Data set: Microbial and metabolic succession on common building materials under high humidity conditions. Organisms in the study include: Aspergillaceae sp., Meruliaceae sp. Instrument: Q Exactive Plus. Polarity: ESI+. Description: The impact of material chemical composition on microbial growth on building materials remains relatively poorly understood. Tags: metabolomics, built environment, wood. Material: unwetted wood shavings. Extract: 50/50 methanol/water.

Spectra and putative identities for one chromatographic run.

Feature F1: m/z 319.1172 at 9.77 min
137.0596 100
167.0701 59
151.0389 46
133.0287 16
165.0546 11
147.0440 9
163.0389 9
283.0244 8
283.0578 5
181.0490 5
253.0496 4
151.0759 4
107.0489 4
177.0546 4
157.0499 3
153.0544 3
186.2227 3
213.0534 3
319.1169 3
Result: C17H19O6+; most likely C17H18O6 as [M+H]+. No structure assigned. Confidence 0.96.
Assigned peaks: 319.1169: C17H19O6+ (precursor); 253.0496: C15H9O4+; 181.0490: C9H9O4+; 167.0701: C9H11O3+; 165.0546: C9H9O3+; 163.0389: C9H7O3+; 151.0389: C8H7O3+; 147.0440: C9H7O2+; 137.0596: C8H9O2+; 133.0287: C8H5O2+

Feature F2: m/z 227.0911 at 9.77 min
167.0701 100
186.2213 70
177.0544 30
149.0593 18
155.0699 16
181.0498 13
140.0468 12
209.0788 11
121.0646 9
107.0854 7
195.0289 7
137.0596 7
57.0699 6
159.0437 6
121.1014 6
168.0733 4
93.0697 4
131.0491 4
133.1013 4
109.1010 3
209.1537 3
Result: C11H15O5+; most likely C11H14O5 as [M+H]+. No structure assigned. Confidence 0.97.
Assigned peaks: 181.0498: C9H9O4+; 177.0544: C10H9O3+; 167.0701: C9H11O3+; 159.0437: C10H7O2+; 155.0699: C8H11O3+; 149.0593: C9H9O2+; 140.0468: C7H8O3+•; 137.0596: C8H9O2+; 121.1014: C9H13+; 121.0646: C8H9O+; 107.0854: C8H11+; 57.0699: C4H9+

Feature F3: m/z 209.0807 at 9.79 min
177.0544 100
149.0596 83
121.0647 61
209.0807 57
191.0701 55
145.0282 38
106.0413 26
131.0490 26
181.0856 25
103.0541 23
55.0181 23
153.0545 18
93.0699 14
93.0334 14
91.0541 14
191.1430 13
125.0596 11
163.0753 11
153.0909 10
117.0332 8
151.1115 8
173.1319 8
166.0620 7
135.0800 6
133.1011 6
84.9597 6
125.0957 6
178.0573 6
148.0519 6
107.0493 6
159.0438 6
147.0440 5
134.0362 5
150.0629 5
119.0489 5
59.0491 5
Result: C11H12O4, [M+H]+: Sinapaldehyde or an isomer (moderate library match). COc1cc(C=CC=O)cc(OC)c1O.
Assigned peaks: 209.0807: C11H13O4+ (precursor); 191.0701: C11H11O3+; 177.0544: C10H9O3+; 159.0438: C10H7O2+; 153.0545: C8H9O3+; 149.0596: C9H9O2+; 147.0440: C9H7O2+; 145.0282: C9H5O2+; 131.0490: C9H7O+; 121.0647: C8H9O+; 119.0489: C8H7O+; 117.0332: C8H5O+; 107.0493: C7H7O+; 103.0541: C8H7+; 93.0699: C7H9+; 91.0541: C7H7+; 55.0181: C3H3O+

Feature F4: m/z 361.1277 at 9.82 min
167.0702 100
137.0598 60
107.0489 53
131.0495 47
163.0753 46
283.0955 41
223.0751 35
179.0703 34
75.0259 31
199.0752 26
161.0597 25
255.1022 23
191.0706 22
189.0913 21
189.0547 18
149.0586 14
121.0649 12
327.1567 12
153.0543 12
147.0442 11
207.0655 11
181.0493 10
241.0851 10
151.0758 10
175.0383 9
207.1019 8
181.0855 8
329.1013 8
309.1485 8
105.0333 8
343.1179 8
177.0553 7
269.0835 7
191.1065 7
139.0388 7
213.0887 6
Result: C19H21O7+; most likely C19H20O7 as [M+H]+. No structure assigned. Confidence 0.71.
Assigned peaks: 343.1179: C19H19O6+; 329.1013: C18H17O6+; 283.0955: C17H15O4+; 241.0851: C15H13O3+; 223.0751: C15H11O2+; 207.1019: C12H15O3+; 207.0655: C11H11O4+; 199.0752: C13H11O2+; 191.1065: C12H15O2+; 191.0706: C11H11O3+; 189.0913: C12H13O2+; 189.0547: C11H9O3+; 181.0855: C10H13O3+; 181.0493: C9H9O4+; 179.0703: C10H11O3+; 177.0553: C10H9O3+; 175.0383: C10H7O3+; 167.0702: C9H11O3+; 163.0753: C10H11O2+; 161.0597: C10H9O2+; 153.0543: C8H9O3+; 151.0758: C9H11O2+; 149.0586: C9H9O2+; 147.0442: C9H7O2+; 139.0388: C7H7O3+; 137.0598: C8H9O2+; 131.0495: C9H7O+; 121.0649: C8H9O+; 107.0489: C7H7O+; 105.0333: C7H5O+

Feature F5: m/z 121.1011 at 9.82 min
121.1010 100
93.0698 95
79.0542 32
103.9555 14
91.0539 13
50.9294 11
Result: The ion is C9H13+. Confidence 1.00.
Assigned peaks: 121.1010: C9H13+ (precursor); 93.0698: C7H9+; 91.0539: C7H7+; 79.0542: C6H7+

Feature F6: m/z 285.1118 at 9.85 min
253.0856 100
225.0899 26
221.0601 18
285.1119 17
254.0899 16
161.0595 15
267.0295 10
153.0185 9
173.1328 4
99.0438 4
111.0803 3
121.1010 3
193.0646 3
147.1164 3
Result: The ion is C17H17O4+. Confidence 1.00.
Assigned peaks: 285.1119: C17H17O4+ (precursor); 253.0856: C16H13O3+; 225.0899: C15H13O2+; 221.0601: C15H9O2+; 161.0595: C10H9O2+; 153.0185: C7H5O4+

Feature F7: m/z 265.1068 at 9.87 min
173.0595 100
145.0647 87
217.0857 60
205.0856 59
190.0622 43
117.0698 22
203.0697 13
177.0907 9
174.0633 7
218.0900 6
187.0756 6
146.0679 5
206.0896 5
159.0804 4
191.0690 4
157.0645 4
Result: The ion is C14H17O5+. Confidence 1.00.
Assigned peaks: 217.0857: C13H13O3+; 205.0856: C12H13O3+; 203.0697: C12H11O3+; 190.0622: C11H10O3+•; 187.0756: C12H11O2+; 177.0907: C11H13O2+; 173.0595: C11H9O2+; 159.0804: C11H11O+; 145.0647: C10H9O+; 117.0698: C9H9+

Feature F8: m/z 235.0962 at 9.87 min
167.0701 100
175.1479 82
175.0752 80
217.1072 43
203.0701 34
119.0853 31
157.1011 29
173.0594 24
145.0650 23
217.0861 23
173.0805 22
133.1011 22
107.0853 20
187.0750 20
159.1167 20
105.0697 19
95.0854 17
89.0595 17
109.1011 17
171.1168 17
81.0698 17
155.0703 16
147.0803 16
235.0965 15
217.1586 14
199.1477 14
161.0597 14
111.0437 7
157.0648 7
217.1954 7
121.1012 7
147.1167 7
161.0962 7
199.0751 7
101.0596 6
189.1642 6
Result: The ion is C13H15O4+. Confidence 1.00.
Assigned peaks: 235.0965: C13H15O4+ (precursor); 217.0861: C13H13O3+; 203.0701: C12H11O3+; 199.0751: C13H11O2+; 187.0750: C12H11O2+; 175.0752: C11H11O2+; 173.0594: C11H9O2+; 167.0701: C9H11O3+; 161.0962: C11H13O+; 161.0597: C10H9O2+; 157.1011: C12H13+; 157.0648: C11H9O+; 155.0703: C8H11O3+; 147.1167: C11H15+; 147.0803: C10H11O+; 145.0650: C10H9O+; 133.1011: C10H13+; 121.1012: C9H13+; 119.0853: C9H11+; 111.0437: C6H7O2+; 107.0853: C8H11+; 105.0697: C8H9+; 101.0596: C5H9O2+; 95.0854: C7H11+; 89.0595: C4H9O2+; 81.0698: C6H9+

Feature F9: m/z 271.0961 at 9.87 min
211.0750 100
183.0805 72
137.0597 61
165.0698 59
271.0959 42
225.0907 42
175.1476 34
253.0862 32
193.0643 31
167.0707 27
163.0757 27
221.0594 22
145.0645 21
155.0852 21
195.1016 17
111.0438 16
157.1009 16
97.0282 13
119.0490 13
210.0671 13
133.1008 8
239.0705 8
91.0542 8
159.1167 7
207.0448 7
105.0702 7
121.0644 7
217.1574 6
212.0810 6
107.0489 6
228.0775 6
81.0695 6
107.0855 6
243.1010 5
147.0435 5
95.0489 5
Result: The ion is C16H15O4+. Confidence 1.00.
Assigned peaks: 271.0959: C16H15O4+ (precursor); 253.0862: C16H13O3+; 243.1010: C15H15O3+; 239.0705: C15H11O3+; 225.0907: C15H13O2+; 221.0594: C15H9O2+; 211.0750: C14H11O2+; 210.0671: C14H10O2+•; 193.0643: C14H9O+; 183.0805: C13H11O+; 167.0707: C9H11O3+; 165.0698: C13H9+; 163.0757: C10H11O2+; 157.1009: C12H13+; 155.0852: C12H11+; 147.0435: C9H7O2+; 145.0645: C10H9O+; 137.0597: C8H9O2+; 121.0644: C8H9O+; 119.0490: C8H7O+; 111.0438: C6H7O2+; 107.0855: C8H11+; 107.0489: C7H7O+; 105.0702: C8H9+; 97.0282: C5H5O2+; 95.0489: C6H7O+; 91.0542: C7H7+; 81.0695: C6H9+

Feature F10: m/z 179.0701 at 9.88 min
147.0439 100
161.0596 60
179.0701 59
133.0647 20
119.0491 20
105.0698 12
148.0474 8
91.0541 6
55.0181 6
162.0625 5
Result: Coniferyl aldehyde, C10H10O3, [M+H]+, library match (level 2). SMILES O=CC=Cc1ccc(O)c(OC)c1 Co-elutes with F4, which gives this ion as a fragment: possibly formed in the source.
Assigned peaks: 179.0701: C10H11O3+ (precursor); 161.0596: C10H9O2+; 147.0439: C9H7O2+ coumaroyl acylium; 133.0647: C9H9O+; 119.0491: C8H7O+; 105.0698: C8H9+; 91.0541: C7H7+ benzyl/tropylium; 55.0181: C3H3O+

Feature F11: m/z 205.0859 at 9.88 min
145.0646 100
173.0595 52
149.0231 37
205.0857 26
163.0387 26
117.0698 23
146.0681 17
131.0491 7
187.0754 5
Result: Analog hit: Sinapyl alcohol | COc1cc(C=CCO)cc(OC)c1O | [M+H-H2O]+ | delta +12.0000 | +C. (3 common, 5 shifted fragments) Ion formula C12H13O3+. The link is tentative. Possibly an in-source product of F7.
Assigned peaks: 205.0857: C12H13O3+ (precursor); 173.0595: C11H9O2+; 163.0387: C9H7O3+; 145.0646: C10H9O+; 131.0491: C9H7O+

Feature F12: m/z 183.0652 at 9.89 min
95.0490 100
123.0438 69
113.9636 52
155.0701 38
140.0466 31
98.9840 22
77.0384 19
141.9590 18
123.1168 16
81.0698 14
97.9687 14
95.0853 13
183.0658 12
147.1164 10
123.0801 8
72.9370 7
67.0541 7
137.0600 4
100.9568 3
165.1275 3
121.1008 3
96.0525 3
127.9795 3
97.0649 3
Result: C9H11O4+; most likely C9H10O4 as [M+H]+. No structure assigned. Confidence 0.98.
Possible structures for C9H10O4 [M+H]+ (probability): Syringaldehyde, COc1cc(C=O)cc(OC)c1O (38%); something else (62%)
Assigned peaks: 183.0658: C9H11O4+ (precursor); 155.0701: C8H11O3+; 140.0466: C7H8O3+•; 123.0438: C7H7O2+; 95.0853: C7H11+; 95.0490: C6H7O+; 81.0698: C6H9+; 77.0384: C6H5+; 67.0541: C5H7+

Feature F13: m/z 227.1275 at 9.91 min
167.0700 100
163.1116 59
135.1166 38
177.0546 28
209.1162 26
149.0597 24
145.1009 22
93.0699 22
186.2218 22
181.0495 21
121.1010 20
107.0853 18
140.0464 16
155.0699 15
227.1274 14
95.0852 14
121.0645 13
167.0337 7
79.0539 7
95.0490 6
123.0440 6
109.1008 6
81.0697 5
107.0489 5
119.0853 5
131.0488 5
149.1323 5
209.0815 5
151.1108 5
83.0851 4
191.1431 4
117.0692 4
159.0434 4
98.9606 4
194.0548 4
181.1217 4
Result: C12H19O4+; most likely C12H18O4 as [M+H]+. No structure assigned. Confidence 0.79.
Assigned peaks: 227.1274: C12H19O4+ (precursor); 209.1162: C12H17O3+; 167.0700: C9H11O3+; 163.1116: C11H15O+; 155.0699: C8H11O3+; 151.1108: C10H15O+; 149.1323: C11H17+; 149.0597: C9H9O2+; 145.1009: C11H13+; 140.0464: C7H8O3+•; 135.1166: C10H15+; 131.0488: C9H7O+; 123.0440: C7H7O2+; 121.1010: C9H13+; 121.0645: C8H9O+; 119.0853: C9H11+; 109.1008: C8H13+; 107.0853: C8H11+; 107.0489: C7H7O+; 95.0852: C7H11+; 95.0490: C6H7O+; 93.0699: C7H9+; 83.0851: C6H11+; 81.0697: C6H9+; 79.0539: C6H7+

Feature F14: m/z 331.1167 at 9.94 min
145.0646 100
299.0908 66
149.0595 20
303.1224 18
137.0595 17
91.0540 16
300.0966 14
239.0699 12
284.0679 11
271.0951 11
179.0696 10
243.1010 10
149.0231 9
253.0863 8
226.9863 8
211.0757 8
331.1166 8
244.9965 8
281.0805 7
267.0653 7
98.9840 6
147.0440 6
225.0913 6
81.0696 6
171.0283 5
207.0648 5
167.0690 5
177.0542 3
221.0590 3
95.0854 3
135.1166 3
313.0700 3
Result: Tentative composition C18H19O6+. Confidence 0.57.
Assigned peaks: 331.1166: C18H19O6+ (precursor); 303.1224: C17H19O5+; 299.0908: C17H15O5+; 284.0679: C16H12O5+•; 281.0805: C17H13O4+; 267.0653: C16H11O4+; 253.0863: C16H13O3+; 243.1010: C15H15O3+; 239.0699: C15H11O3+; 225.0913: C15H13O2+; 211.0757: C14H11O2+; 207.0648: C11H11O4+; 179.0696: C10H11O3+; 171.0283: C7H7O5+; 149.0595: C9H9O2+; 149.0231: C8H5O3+; 147.0440: C9H7O2+; 145.0646: C10H9O+; 137.0595: C8H9O2+; 91.0540: C7H7+; 81.0696: C6H9+

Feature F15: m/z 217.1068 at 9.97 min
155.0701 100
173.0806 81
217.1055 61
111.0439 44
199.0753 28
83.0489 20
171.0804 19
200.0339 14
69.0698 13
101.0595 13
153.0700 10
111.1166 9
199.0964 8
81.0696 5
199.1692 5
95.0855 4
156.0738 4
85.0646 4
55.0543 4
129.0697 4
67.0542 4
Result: The ion is C10H17O5+. Confidence 0.99.
Possible structures (probability): Lactone G (AA-DEG), O=C1CCCCC(=O)OCCOCCO1 as [M+H]+ (13%); bis(2-hydroxyethyl) hexanedioate, O=C(CCCCC(=O)OCCO)OCCO as [M+H-H2O]+ (10%); something else (77%)
Assigned peaks: 217.1055: C10H17O5+ (precursor); 199.0964: C10H15O4+; 173.0806: C8H13O4+; 155.0701: C8H11O3+; 111.1166: C8H15+; 111.0439: C6H7O2+; 101.0595: C5H9O2+; 95.0855: C7H11+; 85.0646: C5H9O+; 83.0489: C5H7O+; 81.0696: C6H9+; 69.0698: C5H9+; 55.0543: C4H7+

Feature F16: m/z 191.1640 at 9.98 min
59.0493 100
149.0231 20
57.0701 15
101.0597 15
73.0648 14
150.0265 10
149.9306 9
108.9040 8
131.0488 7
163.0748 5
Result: C10H23O3+; most likely C10H22O3 as [M+H]+. No structure assigned. Confidence 0.95.
Possible structures for C10H22O3 [M+H]+ (probability): 1-(1-butoxypropan-2-yloxy)propan-2-ol, CCCCOCC(C)OCC(C)O (17%); 3-(3-butoxypropoxy)propan-1-ol, CCCCOCCCOCCCO (in silico) (3%); something else (80%)
Assigned peaks: 101.0597: C5H9O2+; 73.0648: C4H9O+; 59.0493: C3H7O+; 57.0701: C4H9+

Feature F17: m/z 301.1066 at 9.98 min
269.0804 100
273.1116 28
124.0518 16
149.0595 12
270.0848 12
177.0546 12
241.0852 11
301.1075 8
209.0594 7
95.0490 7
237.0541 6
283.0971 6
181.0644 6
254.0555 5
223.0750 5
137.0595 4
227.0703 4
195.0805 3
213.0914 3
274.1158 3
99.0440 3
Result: The ion is C17H17O5+. Confidence 1.00.
Assigned peaks: 301.1075: C17H17O5+ (precursor); 283.0971: C17H15O4+; 273.1116: C16H17O4+; 269.0804: C16H13O4+; 241.0852: C15H13O3+; 237.0541: C15H9O3+; 223.0750: C15H11O2+; 209.0594: C14H9O2+; 181.0644: C13H9O+; 177.0546: C10H9O3+; 149.0595: C9H9O2+; 124.0518: C7H8O2+•; 95.0490: C6H7O+

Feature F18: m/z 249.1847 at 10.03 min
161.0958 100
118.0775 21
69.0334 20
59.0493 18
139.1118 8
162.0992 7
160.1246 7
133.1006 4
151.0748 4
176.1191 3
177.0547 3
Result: The ion is C16H25O2+. May be an in-source fragment. Confidence 0.98.
Assigned peaks: 161.0958: C11H13O+; 139.1118: C9H15O+; 118.0775: C9H10+•; 69.0334: C4H5O+; 59.0493: C3H7O+
